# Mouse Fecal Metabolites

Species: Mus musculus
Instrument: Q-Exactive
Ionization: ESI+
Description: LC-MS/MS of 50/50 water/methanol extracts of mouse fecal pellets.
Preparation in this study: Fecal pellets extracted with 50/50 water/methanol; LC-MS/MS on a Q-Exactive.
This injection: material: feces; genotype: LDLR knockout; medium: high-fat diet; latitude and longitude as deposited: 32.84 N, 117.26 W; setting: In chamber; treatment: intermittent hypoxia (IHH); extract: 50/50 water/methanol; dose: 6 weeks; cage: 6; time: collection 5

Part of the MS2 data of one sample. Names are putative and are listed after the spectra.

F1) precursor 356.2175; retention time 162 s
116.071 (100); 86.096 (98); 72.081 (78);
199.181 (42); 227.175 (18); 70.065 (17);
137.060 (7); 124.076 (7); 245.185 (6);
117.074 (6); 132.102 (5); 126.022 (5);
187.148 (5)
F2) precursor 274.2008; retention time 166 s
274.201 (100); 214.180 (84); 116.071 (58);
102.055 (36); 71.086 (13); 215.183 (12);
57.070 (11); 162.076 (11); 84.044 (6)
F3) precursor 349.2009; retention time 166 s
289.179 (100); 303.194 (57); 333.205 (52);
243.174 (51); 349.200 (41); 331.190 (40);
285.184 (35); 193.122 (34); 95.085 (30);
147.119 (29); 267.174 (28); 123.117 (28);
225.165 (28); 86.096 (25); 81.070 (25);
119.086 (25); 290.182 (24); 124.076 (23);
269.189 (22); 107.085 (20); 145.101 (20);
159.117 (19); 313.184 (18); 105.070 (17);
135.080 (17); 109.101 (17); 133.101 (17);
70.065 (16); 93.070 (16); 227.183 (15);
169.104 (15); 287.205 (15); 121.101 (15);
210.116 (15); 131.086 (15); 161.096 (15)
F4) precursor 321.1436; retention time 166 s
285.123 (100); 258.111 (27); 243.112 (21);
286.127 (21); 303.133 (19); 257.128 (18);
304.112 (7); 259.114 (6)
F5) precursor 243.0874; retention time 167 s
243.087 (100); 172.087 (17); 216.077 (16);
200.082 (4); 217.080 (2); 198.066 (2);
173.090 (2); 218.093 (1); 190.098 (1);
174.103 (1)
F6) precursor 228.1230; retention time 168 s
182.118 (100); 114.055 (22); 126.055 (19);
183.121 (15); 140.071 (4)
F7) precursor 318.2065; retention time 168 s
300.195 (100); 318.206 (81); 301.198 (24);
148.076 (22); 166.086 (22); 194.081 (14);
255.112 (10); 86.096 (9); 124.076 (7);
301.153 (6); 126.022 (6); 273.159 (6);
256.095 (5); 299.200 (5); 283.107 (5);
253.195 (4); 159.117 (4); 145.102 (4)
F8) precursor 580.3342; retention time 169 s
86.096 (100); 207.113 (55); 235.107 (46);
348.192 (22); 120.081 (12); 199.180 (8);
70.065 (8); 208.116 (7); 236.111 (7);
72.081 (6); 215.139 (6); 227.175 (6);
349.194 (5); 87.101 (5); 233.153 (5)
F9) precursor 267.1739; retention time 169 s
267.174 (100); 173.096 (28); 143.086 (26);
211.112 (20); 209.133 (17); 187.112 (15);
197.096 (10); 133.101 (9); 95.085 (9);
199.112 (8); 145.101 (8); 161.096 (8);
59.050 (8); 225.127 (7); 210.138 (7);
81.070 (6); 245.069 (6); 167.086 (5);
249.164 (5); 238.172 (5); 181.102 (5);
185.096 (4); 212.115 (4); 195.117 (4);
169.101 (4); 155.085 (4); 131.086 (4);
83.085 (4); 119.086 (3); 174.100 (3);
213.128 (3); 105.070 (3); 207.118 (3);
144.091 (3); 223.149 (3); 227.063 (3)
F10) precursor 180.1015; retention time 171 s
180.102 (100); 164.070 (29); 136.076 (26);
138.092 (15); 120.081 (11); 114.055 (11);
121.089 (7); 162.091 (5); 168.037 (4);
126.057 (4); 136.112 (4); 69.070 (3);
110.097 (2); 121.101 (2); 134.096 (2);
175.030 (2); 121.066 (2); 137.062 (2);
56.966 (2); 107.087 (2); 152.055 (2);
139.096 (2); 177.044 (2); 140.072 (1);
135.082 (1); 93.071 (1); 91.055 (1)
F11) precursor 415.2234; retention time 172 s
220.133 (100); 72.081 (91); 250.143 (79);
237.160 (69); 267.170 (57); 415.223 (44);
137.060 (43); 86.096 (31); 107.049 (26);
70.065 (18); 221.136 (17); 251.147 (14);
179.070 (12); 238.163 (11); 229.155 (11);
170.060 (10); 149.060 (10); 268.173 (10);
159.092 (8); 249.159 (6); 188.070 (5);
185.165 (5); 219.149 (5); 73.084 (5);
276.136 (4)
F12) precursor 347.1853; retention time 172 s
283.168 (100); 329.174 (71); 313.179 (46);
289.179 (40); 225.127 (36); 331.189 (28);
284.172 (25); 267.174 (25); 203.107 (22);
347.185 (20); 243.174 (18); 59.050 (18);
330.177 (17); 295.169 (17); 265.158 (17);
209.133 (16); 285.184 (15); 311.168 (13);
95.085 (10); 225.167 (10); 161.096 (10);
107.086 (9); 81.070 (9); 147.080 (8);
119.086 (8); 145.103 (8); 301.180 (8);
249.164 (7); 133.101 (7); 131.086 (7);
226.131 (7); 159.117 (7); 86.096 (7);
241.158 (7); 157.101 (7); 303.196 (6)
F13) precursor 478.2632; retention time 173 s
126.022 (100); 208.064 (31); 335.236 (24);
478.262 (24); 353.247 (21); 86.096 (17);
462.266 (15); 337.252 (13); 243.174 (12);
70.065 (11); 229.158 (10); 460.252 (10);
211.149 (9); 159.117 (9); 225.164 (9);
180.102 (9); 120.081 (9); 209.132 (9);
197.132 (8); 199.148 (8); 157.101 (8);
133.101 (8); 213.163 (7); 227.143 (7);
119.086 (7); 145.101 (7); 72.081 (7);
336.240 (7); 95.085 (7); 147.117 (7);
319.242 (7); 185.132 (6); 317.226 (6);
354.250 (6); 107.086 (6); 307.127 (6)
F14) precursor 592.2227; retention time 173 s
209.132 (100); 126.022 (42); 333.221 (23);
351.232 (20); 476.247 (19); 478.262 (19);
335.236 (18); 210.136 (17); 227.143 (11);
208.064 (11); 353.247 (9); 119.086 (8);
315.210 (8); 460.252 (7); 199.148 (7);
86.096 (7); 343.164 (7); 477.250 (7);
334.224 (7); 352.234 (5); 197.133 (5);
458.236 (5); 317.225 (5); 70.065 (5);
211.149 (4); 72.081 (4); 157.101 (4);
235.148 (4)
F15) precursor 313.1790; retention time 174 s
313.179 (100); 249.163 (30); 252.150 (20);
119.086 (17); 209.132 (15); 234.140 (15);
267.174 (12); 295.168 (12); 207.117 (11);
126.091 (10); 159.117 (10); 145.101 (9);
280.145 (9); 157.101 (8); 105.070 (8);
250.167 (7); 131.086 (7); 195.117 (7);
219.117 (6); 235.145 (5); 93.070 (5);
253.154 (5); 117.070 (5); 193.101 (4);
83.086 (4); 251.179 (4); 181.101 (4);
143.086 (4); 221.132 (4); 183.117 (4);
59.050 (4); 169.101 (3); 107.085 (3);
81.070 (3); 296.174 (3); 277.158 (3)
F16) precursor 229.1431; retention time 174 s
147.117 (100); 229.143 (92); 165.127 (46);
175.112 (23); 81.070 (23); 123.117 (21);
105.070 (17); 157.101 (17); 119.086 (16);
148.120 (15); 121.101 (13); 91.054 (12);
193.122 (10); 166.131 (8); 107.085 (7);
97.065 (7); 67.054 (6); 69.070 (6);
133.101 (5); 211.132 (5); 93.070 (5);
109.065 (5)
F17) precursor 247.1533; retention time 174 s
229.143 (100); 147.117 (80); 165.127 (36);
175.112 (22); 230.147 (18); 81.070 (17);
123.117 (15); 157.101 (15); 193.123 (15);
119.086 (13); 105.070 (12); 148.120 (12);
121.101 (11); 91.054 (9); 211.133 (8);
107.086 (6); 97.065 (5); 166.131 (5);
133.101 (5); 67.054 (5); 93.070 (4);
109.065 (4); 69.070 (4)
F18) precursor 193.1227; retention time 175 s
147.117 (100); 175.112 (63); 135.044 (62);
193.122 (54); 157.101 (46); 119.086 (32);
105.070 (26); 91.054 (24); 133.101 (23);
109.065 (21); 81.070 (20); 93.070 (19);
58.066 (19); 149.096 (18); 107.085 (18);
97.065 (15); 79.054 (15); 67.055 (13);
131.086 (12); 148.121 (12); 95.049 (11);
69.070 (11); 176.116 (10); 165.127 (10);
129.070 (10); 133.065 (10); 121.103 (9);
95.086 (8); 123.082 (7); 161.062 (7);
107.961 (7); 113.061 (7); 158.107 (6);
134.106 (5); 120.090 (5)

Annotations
F1 (356.2175): Ion C17H30N3O5+, likely [M+H]+ of C17H29N3O5; structure open. Class: Carboxylic acids and derivatives.
Ranked candidates for C17H29N3O5 [M+H]+: CC(C)CC(NC=O)C(=O)NC(C(=O)N1CCCC1C(=O)O)C(C)C (in silico) (0.06); CCC(C)C(NC=O)C(=O)NC(C(=O)N1CCCC1C(=O)O)C(C)C (in silico) (0.04); other (0.90)
F2 (274.2008): Ion C14H28NO4+, likely [M+H]+ of C14H27NO4; structure open. Class: Carboxylic acids and derivatives.
F3 (349.2009): Precursor ion composition C20H29O5+; no structure assigned.
F4 (321.1436): Ion C16H21N2O5+, likely [M+H]+ of C16H20N2O5; structure open. Confidence 0.90.
F5 (243.0874): Level 2: lumichrome | C12H10N4O2 | [M+H]+ | Cc1cc2nc3[nH]c(=O)[nH]c(=O)c3nc2cc1C. Belongs to Organoheterocyclic compounds / Pteridines and derivatives.
F6 (228.1230): Ion C11H18NO4+, likely [M+H]+ of C11H17NO4; structure open. Class: Carboxylic acids and derivatives.
Ranked candidates for C11H17NO4 [M+H]+: 2-(2,6-dioxopiperidin-1-yl)-4-methylpentanoic acid, CC(C)CC(C(=O)O)N1C(=O)CCCC1=O (0.15); 2-(2,6-dioxopiperidin-1-yl)-3-methylpentanoic acid, CCC(C)C(C(=O)O)N1C(=O)CCCC1=O (0.14); 2-(2,6-dioxopiperidin-1-yl)hexanoic acid, CCCCC(C(=O)O)N1C(=O)CCCC1=O (0.08); other (0.63)
F7 (318.2065): Ion formula C19H28NO3+; adduct and structure open.
F8 (580.3342): Ion C28H46N5O8+, likely [M+H]+ of C28H45N5O8; structure open.
F9 (267.1739): Ion formula C19H23O+; adduct and structure open. Confidence 0.99.
F10 (180.1015): Ion formula C10H14NO2+; adduct and structure open. May be an in-source fragment. Confidence 0.99.
F11 (415.2234): Ion C23H31N2O5+, likely [M+H]+ of C23H30N2O5; structure open. Class: Phenols.
Ranked candidates for C23H30N2O5 [M+H]+: COc1cc(CCC(=O)NCCCCNC(=O)CCc2ccc(O)cc2)ccc1O (in silico) (0.21); other (0.79)
F12 (347.1853): Ion formula C20H27O5+; adduct and structure open.
F13 (478.2632): Ion formula C26H40NO5S+; adduct and structure open. Class: Steroids and steroid derivatives.
F14 (592.2227): Ion formula C26H42NO10S2+; adduct and structure open. Class: Steroids and steroid derivatives.
F15 (313.1790): Ion formula C20H25O3+; adduct and structure open.
F16 (229.1431): Ion formula C12H21O4+; adduct and structure open. Confidence 1.00.
F17 (247.1533): Ion C12H23O5+, likely [M+H]+ of C12H22O5; structure open.
Ranked candidates for C12H22O5 [M+H]+: 3-hydroxydodecanedioic acid, O=C(O)CCCCCCCCC(O)CC(=O)O (0.43); 6-hydroxydodecanedioic acid, O=C(O)CCCCCC(O)CCCCC(=O)O (0.08); 5-hydroxydodecanedioic acid, O=C(O)CCCCCCC(O)CCCC(=O)O (0.05); other (0.44)
F18 (193.1227): Ion formula C12H17O2+; adduct and structure open. May be an in-source fragment.
